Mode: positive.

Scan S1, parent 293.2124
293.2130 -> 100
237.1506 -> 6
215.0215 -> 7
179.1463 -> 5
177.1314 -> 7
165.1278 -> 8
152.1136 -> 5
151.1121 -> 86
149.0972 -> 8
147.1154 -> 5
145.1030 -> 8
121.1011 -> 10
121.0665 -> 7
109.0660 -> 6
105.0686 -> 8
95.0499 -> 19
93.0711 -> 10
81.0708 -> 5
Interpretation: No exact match. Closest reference: FA 18:3;O ([M+H-H2O]+ 277.2162), shifted by +15.9949 (+O). Ion formula C18H29O3+. The scaffold is a hypothesis. RT 374 s.
Assigned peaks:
81.0708 C6H9+
93.0711 C7H9+
95.0499 C6H7O+
105.0686 C8H9+
109.0660 C7H9O+
121.0665 C8H9O+
121.1011 C9H13+
145.1030 C11H13+
147.1154 C11H15+
149.0972 C10H13O+
151.1121 C10H15O+
165.1278 C11H17O+
237.1506 C14H21O3+ (loss of C4H8)
293.2130 C18H29O3+ precursor

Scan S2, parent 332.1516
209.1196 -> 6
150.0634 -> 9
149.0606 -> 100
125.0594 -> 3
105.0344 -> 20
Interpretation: [M+NH4]+ of C18H18O5: Diethylene glycol dibenzoate, O=C(OCCOCCOC(=O)c1ccccc1)c1ccccc1. Class: Benzene and substituted derivatives. Confidence 0.97. RT 257 s.
Assigned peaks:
105.0344 C7H5O+ benzoyl
149.0606 C9H9O2+
209.1196 C12H17O3+
Possible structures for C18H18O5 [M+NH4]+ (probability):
97% Diethylene glycol dibenzoate, O=C(OCCOCCOC(=O)c1ccccc1)c1ccccc1
3% none of these

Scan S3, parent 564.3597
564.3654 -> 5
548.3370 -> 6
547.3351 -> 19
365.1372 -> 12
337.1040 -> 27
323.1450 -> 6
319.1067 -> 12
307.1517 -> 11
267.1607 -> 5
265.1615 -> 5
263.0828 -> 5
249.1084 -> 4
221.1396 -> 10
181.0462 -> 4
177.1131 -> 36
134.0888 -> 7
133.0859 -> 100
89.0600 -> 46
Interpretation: Level 3: C24H50O13 | [M+NH4]+ | dodecaethylene glycol or isomer | OCCOCCOCCOCCOCCOCCOCCOCCOCCOCCOCCOCCO. Class: Organic oxygen compounds / Organooxygen compounds. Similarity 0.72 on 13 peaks. RT 198 s.
Assigned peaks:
89.0600 C4H9O2+
133.0859 C6H13O3+
177.1131 C8H17O4+
221.1396 C10H21O5+
265.1615 C19H21O+
547.3351 C24H51O13+ (loss of NH3)
564.3654 C24H54NO13+ precursor

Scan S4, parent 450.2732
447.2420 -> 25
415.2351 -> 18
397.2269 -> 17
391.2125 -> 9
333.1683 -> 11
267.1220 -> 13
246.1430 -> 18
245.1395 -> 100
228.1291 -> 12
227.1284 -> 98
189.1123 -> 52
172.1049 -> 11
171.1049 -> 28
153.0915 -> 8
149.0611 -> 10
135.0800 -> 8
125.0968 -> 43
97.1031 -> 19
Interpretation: Composition C21H40NO9+; not identified further. Class: Glycerolipids. Confidence 1.00. RT 290 s.
Assigned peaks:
97.1031 C7H13+
125.0968 C8H13O+
135.0800 C9H11O+
149.0611 C9H9O2+
153.0915 C9H13O2+
189.1123 C9H17O4+
227.1284 C12H19O4+
245.1395 C12H21O5+
333.1683 C19H25O5+
397.2269 C21H33O7+ (loss of 2 H2O + NH3)
415.2351 C21H35O8+ (loss of H2O + NH3)

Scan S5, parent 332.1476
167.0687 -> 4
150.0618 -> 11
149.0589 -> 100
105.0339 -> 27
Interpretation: [M+NH4]+ of C18H18O5: Diethylene glycol dibenzoate, O=C(OCCOCCOC(=O)c1ccccc1)c1ccccc1. Class: Benzene and substituted derivatives. Confidence 0.97. RT 144 s.
Assigned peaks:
105.0339 C7H5O+ benzoyl
149.0589 C9H9O2+
167.0687 C9H11O3+
Possible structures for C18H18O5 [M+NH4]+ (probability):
97% Diethylene glycol dibenzoate, O=C(OCCOCCOC(=O)c1ccccc1)c1ccccc1
3% none of these

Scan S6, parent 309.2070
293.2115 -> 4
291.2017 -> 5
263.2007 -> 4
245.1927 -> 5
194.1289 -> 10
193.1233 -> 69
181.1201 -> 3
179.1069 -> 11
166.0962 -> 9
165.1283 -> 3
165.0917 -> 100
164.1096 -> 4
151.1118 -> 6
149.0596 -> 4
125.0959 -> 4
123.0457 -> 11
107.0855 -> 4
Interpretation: Likely formula C18H28O4 ([M+H]+, ion C18H29O4+). Confidence 0.96. RT 385 s.
Assigned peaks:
107.0855 C8H11+
123.0457 C7H7O2+
125.0959 C8H13O+
151.1118 C10H15O+
165.0917 C10H13O2+
179.1069 C11H15O2+
193.1233 C12H17O2+
245.1927 C17H25O+ (loss of CH2O2 + H2O)

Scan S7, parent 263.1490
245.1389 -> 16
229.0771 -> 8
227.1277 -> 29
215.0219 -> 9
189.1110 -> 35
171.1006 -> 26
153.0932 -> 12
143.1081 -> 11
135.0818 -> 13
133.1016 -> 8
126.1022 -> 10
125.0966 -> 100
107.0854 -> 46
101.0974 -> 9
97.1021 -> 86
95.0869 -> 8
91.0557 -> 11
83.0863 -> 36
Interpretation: Tentative: MG 9:1;O2 (C12H22O6, [M+H]+). Class: monoacylglycerol. RT 207 s.
Assigned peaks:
83.0863 C6H11+
91.0557 C7H7+
95.0869 C7H11+
97.1021 C7H13+
107.0854 C8H11+
125.0966 C8H13O+
135.0818 C9H11O+
143.1081 C8H15O2+
153.0932 C9H13O2+
171.1006 C9H15O3+ (loss of C3H8O3)
189.1110 C9H17O4+ (loss of C3H6O2)
227.1277 C12H19O4+ (loss of 2 H2O)
245.1389 C12H21O5+ (loss of H2O)

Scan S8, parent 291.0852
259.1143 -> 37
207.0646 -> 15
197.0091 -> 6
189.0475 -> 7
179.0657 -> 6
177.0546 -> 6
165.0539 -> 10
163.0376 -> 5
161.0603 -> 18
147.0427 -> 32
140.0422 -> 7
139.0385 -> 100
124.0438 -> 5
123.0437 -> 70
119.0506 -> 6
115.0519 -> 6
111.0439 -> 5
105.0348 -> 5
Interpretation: epicatechin, C15H14O6, [M+H]+, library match (level 2). SMILES OC1Cc2c(O)cc(O)cc2OC1c1ccc(O)c(O)c1 Ambiguous: 3`,4,4`,5,7-Pentahydroxyflavan (Oc1cc(O)c2c(c1)OC(c1ccc(O)c(O)c1)CC2O) fits too. (Phenylpropanoids and polyketides / Flavonoids). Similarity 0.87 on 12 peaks. RT 86 s.
Assigned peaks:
119.0506 C8H7O+
123.0437 C7H7O2+
139.0385 C7H7O3+
147.0427 C9H7O2+
161.0603 C10H9O2+
163.0376 C9H7O3+
165.0539 C9H9O3+
177.0546 C10H9O3+
207.0646 C11H11O4+ (loss of C4H4O2)

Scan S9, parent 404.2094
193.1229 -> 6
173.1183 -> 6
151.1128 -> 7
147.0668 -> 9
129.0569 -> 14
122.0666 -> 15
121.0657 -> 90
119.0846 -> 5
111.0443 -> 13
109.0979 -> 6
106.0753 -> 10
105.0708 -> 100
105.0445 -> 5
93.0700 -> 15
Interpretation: Likely formula C22H26O6 ([M+NH4]+, ion C22H30NO6+). Confidence 0.94. RT 320 s.
Assigned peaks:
93.0700 C7H9+
105.0708 C8H9+
111.0443 C6H7O2+
119.0846 C9H11+
121.0657 C8H9O+
147.0668 C6H11O4+
151.1128 C10H15O+
173.1183 C9H17O3+
193.1229 C12H17O2+
Possible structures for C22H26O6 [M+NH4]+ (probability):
47% Cc1ccc(C2OC3COC(c4ccc(C)cc4)OC3C(C(O)CO)O2)cc1
9% Cc1ccc(C2OCC(C(O)C(O)C3COC(c4ccc(C)cc4)O3)O2)cc1
4% Cc1ccccc1C1OC2COC(c3ccccc3C)OC2C(C(O)CO)O1
3% Cc1ccc(C2OCC(C3OC(c4ccc(C)cc4)OC3C(O)CO)O2)cc1
37% none of these

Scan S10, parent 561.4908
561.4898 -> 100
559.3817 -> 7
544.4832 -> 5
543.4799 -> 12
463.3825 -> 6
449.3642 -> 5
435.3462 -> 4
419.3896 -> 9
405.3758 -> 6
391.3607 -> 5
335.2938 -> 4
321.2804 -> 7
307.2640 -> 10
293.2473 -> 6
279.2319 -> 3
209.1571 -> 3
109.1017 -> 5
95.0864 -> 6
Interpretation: Composition C36H65O4+; not identified further. Class: Fatty Acyls. Confidence 1.00. RT 410 s.
Assigned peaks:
95.0864 C7H11+
109.1017 C8H13+
279.2319 C18H31O2+
293.2473 C19H33O2+
307.2640 C20H35O2+
321.2804 C21H37O2+
335.2938 C22H39O2+
391.3607 C26H47O2+
405.3758 C27H49O2+
419.3896 C28H51O2+
435.3462 C27H47O4+
449.3642 C28H49O4+
463.3825 C29H51O4+ (loss of C7H14)
543.4799 C36H63O3+ (loss of H2O)
561.4898 C36H65O4+ precursor

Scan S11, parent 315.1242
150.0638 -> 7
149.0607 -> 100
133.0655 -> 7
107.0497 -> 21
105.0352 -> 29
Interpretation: [M+H]+ of C18H18O5: Diethylene glycol dibenzoate, O=C(OCCOCCOC(=O)c1ccccc1)c1ccccc1. Class: Benzene and substituted derivatives. Confidence 0.91. RT 235 s.
Assigned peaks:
105.0352 C7H5O+ benzoyl
107.0497 C7H7O+
133.0655 C9H9O+
149.0607 C9H9O2+
Possible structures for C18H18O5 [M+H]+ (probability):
91% Diethylene glycol dibenzoate, O=C(OCCOCCOC(=O)c1ccccc1)c1ccccc1
9% none of these

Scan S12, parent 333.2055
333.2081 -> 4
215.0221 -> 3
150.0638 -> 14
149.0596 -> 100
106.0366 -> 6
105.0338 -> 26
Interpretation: Composition C18H30NaO4+; not identified further. This ion alone may not settle the call. Confidence 0.95. RT 380 s.
Assigned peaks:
105.0338 C7H5O+
149.0596 C9H9O2+
333.2081 C18H30NaO4+ precursor

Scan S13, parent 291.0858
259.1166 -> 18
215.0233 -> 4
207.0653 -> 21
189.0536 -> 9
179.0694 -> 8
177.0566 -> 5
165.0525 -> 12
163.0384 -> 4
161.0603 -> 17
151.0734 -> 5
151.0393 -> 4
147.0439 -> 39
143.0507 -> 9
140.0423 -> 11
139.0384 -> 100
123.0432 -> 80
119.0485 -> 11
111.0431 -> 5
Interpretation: C15H14O6, seen as [M+H]+. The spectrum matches epicatechin, Oc1cc(O)c2c(c1)OC(c1ccc(O)c(O)c1)C(O)C2 (MSI level 2). Could also be 3`,4,4`,5,7-Pentahydroxyflavan (Oc1cc(O)c2c(c1)OC(c1ccc(O)c(O)c1)CC2O). Class: Phenylpropanoids and polyketides > Flavonoids. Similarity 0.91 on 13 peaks. RT 88 s.
Assigned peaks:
119.0485 C8H7O+
123.0432 C7H7O2+
139.0384 C7H7O3+
143.0507 C10H7O+
147.0439 C9H7O2+
151.0393 C8H7O3+
161.0603 C10H9O2+
163.0384 C9H7O3+
177.0566 C10H9O3+
179.0694 C10H11O3+
189.0536 C11H9O3+
207.0653 C11H11O4+ (loss of C4H4O2)

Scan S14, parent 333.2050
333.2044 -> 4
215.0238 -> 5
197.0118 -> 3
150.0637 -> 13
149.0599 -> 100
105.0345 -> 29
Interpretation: Composition C18H30NaO4+; not identified further. This ion alone may not settle the call. Confidence 0.95. RT 375 s.
Assigned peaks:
105.0345 C7H5O+
149.0599 C9H9O2+
333.2044 C18H30NaO4+ precursor

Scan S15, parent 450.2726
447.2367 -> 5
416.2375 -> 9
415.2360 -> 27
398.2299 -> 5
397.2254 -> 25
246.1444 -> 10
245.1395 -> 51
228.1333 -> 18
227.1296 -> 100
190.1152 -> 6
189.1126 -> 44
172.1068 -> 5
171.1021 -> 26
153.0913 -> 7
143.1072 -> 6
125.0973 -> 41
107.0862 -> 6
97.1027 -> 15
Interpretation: Tentative composition C21H40NO9+. RT 293 s.
Assigned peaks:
97.1027 C7H13+
107.0862 C8H11+
125.0973 C8H13O+
143.1072 C8H15O2+
153.0913 C9H13O2+
171.1021 C9H15O3+
189.1126 C9H17O4+
227.1296 C12H19O4+
245.1395 C12H21O5+
397.2254 C21H33O7+ (loss of 2 H2O + NH3)
415.2360 C21H35O8+ (loss of H2O + NH3)

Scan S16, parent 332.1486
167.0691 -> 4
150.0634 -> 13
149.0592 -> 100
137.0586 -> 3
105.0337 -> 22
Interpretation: [M+NH4]+ of C18H18O5: Diethylene glycol dibenzoate, O=C(OCCOCCOC(=O)c1ccccc1)c1ccccc1. Class: Benzene and substituted derivatives. Confidence 0.97. RT 143 s.
Assigned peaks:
105.0337 C7H5O+ benzoyl
149.0592 C9H9O2+
Possible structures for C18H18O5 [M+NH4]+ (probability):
97% Diethylene glycol dibenzoate, O=C(OCCOCCOC(=O)c1ccccc1)c1ccccc1
3% none of these

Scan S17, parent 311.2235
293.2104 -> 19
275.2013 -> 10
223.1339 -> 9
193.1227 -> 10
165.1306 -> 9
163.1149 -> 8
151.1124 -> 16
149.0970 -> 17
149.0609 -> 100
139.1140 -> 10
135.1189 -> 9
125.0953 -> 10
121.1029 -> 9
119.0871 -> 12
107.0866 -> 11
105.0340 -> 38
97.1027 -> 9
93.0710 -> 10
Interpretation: Tentative composition C18H31O4+. Confidence 0.80. RT 295 s.
Assigned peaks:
93.0710 C7H9+
97.1027 C7H13+
105.0340 C7H5O+
107.0866 C8H11+
119.0871 C9H11+
121.1029 C9H13+
125.0953 C8H13O+
135.1189 C10H15+
149.0609 C9H9O2+
149.0970 C10H13O+
151.1124 C10H15O+
193.1227 C12H17O2+
223.1339 C13H19O3+ (loss of C5H12O)
275.2013 C18H27O2+ (loss of 2 H2O)
293.2104 C18H29O3+ (loss of H2O)

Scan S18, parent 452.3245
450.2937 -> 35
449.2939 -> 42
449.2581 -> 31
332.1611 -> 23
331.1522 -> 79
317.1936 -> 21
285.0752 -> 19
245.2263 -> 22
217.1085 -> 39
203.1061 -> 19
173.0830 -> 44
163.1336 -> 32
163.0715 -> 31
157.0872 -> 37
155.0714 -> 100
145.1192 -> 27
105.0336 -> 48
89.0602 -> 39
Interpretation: Composition C22H46NO8+; not identified further. Confidence 1.00. RT 401 s.
Assigned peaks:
89.0602 C4H9O2+
105.0336 C7H5O+
155.0714 C8H11O3+
157.0872 C8H13O3+
163.1336 C8H19O3+
203.1061 C13H15O2+
217.1085 C10H17O5+
245.2263 C18H29+

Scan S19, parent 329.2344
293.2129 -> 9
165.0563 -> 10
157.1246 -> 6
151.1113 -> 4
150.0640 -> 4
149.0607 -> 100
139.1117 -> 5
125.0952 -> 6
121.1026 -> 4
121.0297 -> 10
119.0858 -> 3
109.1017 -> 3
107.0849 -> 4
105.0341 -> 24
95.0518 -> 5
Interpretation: Composition C18H33O5+; not identified further. This ion alone may not settle the call. Confidence 0.95. RT 306 s.
Assigned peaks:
105.0341 C7H5O+
121.0297 C7H5O2+
121.1026 C9H13+
125.0952 C8H13O+
139.1117 C9H15O+
149.0607 C9H9O2+
165.0563 C9H9O3+
293.2129 C18H29O3+ (loss of 2 H2O)

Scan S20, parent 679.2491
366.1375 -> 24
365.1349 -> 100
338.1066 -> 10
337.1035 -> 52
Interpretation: Unassigned. RT 148 s.

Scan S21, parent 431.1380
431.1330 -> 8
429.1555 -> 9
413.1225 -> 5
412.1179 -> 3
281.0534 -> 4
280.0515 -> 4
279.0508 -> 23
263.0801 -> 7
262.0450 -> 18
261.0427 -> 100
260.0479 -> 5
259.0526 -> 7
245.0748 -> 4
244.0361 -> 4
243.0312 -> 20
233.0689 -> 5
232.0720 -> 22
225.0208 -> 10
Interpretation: No annotation. RT 215 s.

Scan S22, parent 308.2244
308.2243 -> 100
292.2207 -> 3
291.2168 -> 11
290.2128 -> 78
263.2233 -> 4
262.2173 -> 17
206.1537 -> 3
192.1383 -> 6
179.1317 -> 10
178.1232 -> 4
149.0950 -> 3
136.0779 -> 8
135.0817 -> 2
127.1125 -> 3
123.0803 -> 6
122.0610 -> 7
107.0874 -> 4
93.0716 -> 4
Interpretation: Likely formula C18H29NO3 ([M+H]+, ion C18H30NO3+). Confidence 0.97. RT 255 s.
Assigned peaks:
93.0716 C7H9+
107.0874 C8H11+
122.0610 C7H8NO+
123.0803 C8H11O+
136.0779 C8H10NO+
178.1232 C11H16NO+
192.1383 C12H18NO+
262.2173 C17H28NO+ (loss of CH2O2)
290.2128 C18H28NO2+ (loss of H2O)
308.2243 C18H30NO3+ precursor

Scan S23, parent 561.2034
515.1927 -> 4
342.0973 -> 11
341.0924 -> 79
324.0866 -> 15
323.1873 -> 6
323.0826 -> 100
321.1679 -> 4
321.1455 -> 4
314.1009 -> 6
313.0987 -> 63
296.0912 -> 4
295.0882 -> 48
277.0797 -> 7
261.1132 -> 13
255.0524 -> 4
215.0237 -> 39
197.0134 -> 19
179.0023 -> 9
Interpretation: No annotation. RT 277 s.

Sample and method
Sample origin: Homo sapiens
MS platform: maXis
Preparation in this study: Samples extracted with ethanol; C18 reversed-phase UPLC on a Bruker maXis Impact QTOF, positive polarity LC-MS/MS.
Material: skin swab
Clinical group: healthy late preterm infant
Method: C18 RP-UPLC maXis Impact positive mode
Accession: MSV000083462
